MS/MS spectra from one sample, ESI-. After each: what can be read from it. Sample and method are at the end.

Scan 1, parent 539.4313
315.254/999[C18H35O4-] 539.431/979[C32H59O6- (precursor)] 316.257/131 521.420/124[C32H57O5-] 223.170/90[C14H23O2-]
179.180/55[C13H23-] 297.243/43[C18H33O3-]
Likely formula C32H60O6 ([M-H]-, ion C32H59O6-). Class: Fatty Acyls. CE 30.

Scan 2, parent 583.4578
583.456/999[C34H63O7- (precursor)] 523.436/268[C32H59O5-] 303.233/106[C20H31O2-] 521.457/78[C33H61O4-] 329.233/69[C18H33O5-]
524.440/62 565.446/61[C34H61O6-] 271.228/56[C16H31O3-] 345.243/41 152.995/30
283.264/26[C18H35O2-] 269.212/23[C16H29O3-] 297.243/23[C18H33O3-] 250.975/18 522.460/18
298.247/17 284.267/17 566.450/16 315.254/16[C18H35O4-] 330.246/15
509.456/14[C32H61O4-] 153.055/13[C8H9O3-] 327.233/13 109.065/12[C7H9O-] 358.278/12
255.232/11[C16H31O2-] 59.013/11[C2H3O2-]
Ion formula C34H63O7-; adduct and structure open. CE 25.

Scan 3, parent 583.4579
523.436/999[C32H59O5-] 583.456/970[C34H63O7- (precursor)] 521.457/346[C33H61O4-] 329.233/250[C18H33O5-] 524.440/243
271.228/214[C16H31O3-] 303.233/175[C20H31O2-] 565.446/134[C34H61O6-] 152.995/94 522.461/87
269.212/73[C16H29O3-] 283.264/61[C18H35O2-] 315.254/59[C18H35O4-] 345.243/57 59.014/56[C2H3O2-]
279.233/50[C18H31O2-] 297.243/49[C18H33O3-]
Ion formula C34H63O7-; adduct and structure open. CE 30.

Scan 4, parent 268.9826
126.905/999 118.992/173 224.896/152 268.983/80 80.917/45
No confident match or formula. CE 30.

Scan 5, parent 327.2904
327.290/999[C20H39O3- (precursor)] 281.285/139[C19H37O-] 282.288/20
Ion formula C20H39O3-; adduct and structure open. Class: Fatty Acyls. CE 25.

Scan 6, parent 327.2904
327.290/999[C20H39O3- (precursor)] 281.285/538[C19H37O-] 282.288/81
Ion formula C20H39O3-; adduct and structure open. CE 30.

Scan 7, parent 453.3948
453.394/999[C28H53O4- (precursor)] 435.384/308[C28H51O3-] 391.394/99[C27H51O-] 436.387/72 297.243/27[C18H33O3-]
392.397/20
Likely formula C28H54O4 ([M-H]-, ion C28H53O4-). Class: Fatty Acyls. CE 30.

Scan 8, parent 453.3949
453.394/999[C28H53O4- (precursor)] 435.384/84[C28H51O3-] 391.394/19[C27H51O-] 436.387/18 297.243/17[C18H33O3-]
112.985/10 168.043/7 435.348/6
Likely formula C28H54O4 ([M-H]-, ion C28H53O4-). Class: Fatty Acyls. CE 25.

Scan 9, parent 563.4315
371.332/999[C26H43O-] 415.322/884[C27H43O3-] 527.410/423[C34H55O4-] 545.421/340[C34H57O5-] 563.431/329[C34H59O6- (precursor)]
465.410/302[C33H53O-] 99.082/290[C6H11O-] 483.421/279[C33H55O2-] 389.342/257[C26H45O2-] 383.332/246[C27H43O-]
509.400/215[C34H53O3-] 129.093/211[C7H13O2-] 372.335/202 113.098/192[C7H13O-] 416.325/184
369.316/169[C26H41O-] 429.337/164[C28H45O3-] 433.332/143[C27H45O4-] 528.413/127 546.424/99
501.431/94[C33H57O3-] 367.301/83 331.264/80[C22H35O2-] 111.082/78[C7H11O-] 466.412/77
127.113/71[C8H15O-] 397.311/67 484.423/66 510.402/59 501.501/59
279.233/58[C18H31O2-] 519.441/48[C33H59O4-] 500.491/48 127.077/45[C7H11O2-] 545.492/45
57.035/41[C3H5O-]
Likely formula C34H60O6 ([M-H]-, ion C34H59O6-). CE 50.

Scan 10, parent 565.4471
565.446/999[C34H61O6- (precursor)] 315.254/50[C18H35O4-] 547.436/33[C34H59O5-] 521.456/16[C33H61O4-] 287.223/8[C16H31O4-]
313.238/6[C18H33O4-] 249.186/6[C16H25O2-] 297.243/5[C18H33O3-]
Likely formula C34H62O6 ([M-H]-, ion C34H61O6-). CE 25.

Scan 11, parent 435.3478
391.358/999[C26H47O2-] 435.348/698[C27H47O4- (precursor)] 417.337/250[C27H45O3-] 392.361/234 152.996/141
373.347/95[C26H45O-] 196.038/63 418.341/61 78.959/45
Likely formula C27H48O4 ([M-H]-, ion C27H47O4-). CE 30.

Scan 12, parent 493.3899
449.400/999[C29H53O3-] 78.959/950 269.248/496[C17H33O2-] 96.960/394 475.379/381[C30H51O4-]
450.403/303 169.159/233[C11H21O-] 168.043/210[C8H8O4-•] 307.264/209[C20H35O2-] 215.165/183[C12H23O3-]
431.389/179[C29H51O2-] 225.222/164[C15H29O-] 297.243/153[C18H33O3-] 271.228/146[C16H31O3-] 289.253/133[C20H33O-]
476.383/133 279.233/131[C18H31O2-] 197.154/130[C12H21O2-] 281.248/105[C18H33O2-] 277.217/101[C18H29O2-]
295.228/83[C18H31O3-] 365.342/83[C24H45O2-] 171.102/74[C9H15O3-] 457.369/71[C30H49O3-] 255.232/70[C16H31O2-]
141.128/69[C9H17O-] 152.995/68 83.049/62[C5H7O-] 195.138/62[C12H19O2-] 179.143/61[C12H19O-]
57.034/56[C3H5O-] 432.392/54 213.149/53[C12H21O3-] 405.276/51 59.013/49[C2H3O2-]
97.065/46[C6H9O-]
Likely formula C30H54O5 ([M-H]-, ion C30H53O5-). CE 50.

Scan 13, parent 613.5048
613.503/999[C36H69O7- (precursor)] 329.233/97[C18H33O5-] 255.233/85[C16H31O2-] 319.227/46[C20H31O3-] 152.995/38
315.253/21[C18H35O4-] 391.225/17 78.959/15 297.243/15[C18H33O3-] 595.494/14[C36H67O6-]
193.122/11[C12H17O2-] 221.154/10[C14H21O2-] 256.236/9 330.236/9 368.976/9
168.989/7 195.138/6[C12H19O2-]
Formula C36H70O7 ([M-H]-), rings plus double bonds: 2. No structure assigned. CE 25.

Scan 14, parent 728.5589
728.558/999[C41H79NO7P- (precursor)] 279.232/90[C18H31O2-] 280.235/9 281.249/7[C18H33O2-]
Likely formula C41H80NO7P ([M-H]-, ion C41H79NO7P-). Class: Glycerophospholipids. CE 10.

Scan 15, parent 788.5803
788.581/999[C43H83NO9P- (precursor)] 728.558/491[C41H79NO7P-] 729.562/120
Ion formula C43H83NO9P-; adduct and structure open. CE 10.

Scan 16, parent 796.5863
796.584/999[C45H83NO8P- (precursor)] 305.248/216[C20H33O2-] 283.264/71[C18H35O2-] 306.252/17 303.233/9[C20H31O2-]
304.236/9
Likely formula C45H84NO8P ([M-H]-, ion C45H83NO8P-). Class: Glycerophospholipids. CE 10.
Chance of each structure for C45H84NO8P [M-H]-: CCCCCCCCC=CCC=CCC=CCCCC(=O)OC(COC(=O)CCCCCCCCCCCCCCCCC)COP(=O)(O)OCCN(C)C (0.22) | CCCCCCCCC=CCC=CCC=CCCCC(=O)OCC(COP(=O)(O)OCCN(C)C)OC(=O)CCCCCCCCCCCCCCCCC (0.06) | none of these (0.72)

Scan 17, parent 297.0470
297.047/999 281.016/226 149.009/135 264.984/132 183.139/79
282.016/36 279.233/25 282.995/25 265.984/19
Unassigned. CE 25.

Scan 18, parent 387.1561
387.156/999[C20H23N2O6- (precursor)] 355.130/257[C19H19N2O5-] 313.083/232[C16H13N2O5-] 369.145/182[C20H21N2O5-] 283.085/113[C16H13NO4-•]
324.124/104[C19H18NO4-] 329.163/86[C19H23NO4-•] 340.155/84 338.140/82 337.119/78[C19H17N2O4-]
311.152/75[C19H21NO3-•] 326.139/47[C19H20NO4-] 341.162/42 339.146/39 371.125/37[C19H19N2O6-]
356.132/36 370.149/34 314.086/30 79.957/30 329.078/29[C16H13N2O6-]
352.143/28[C20H20N2O4-•] 331.093/19[C16H15N2O6-] 342.134/19[C19H20NO5-] 234.077/19[C12H12NO4-] 298.145/18[C18H20NO3-]
325.129/17 96.960/17 284.090/15 297.101/13 330.085/12
372.131/12 312.156/11 296.129/11[C18H18NO3-] 330.167/11
Likely formula C20H24N2O6 ([M-H]-, ion C20H23N2O6-). CE 50.

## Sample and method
Study organism: Homo sapiens
Study: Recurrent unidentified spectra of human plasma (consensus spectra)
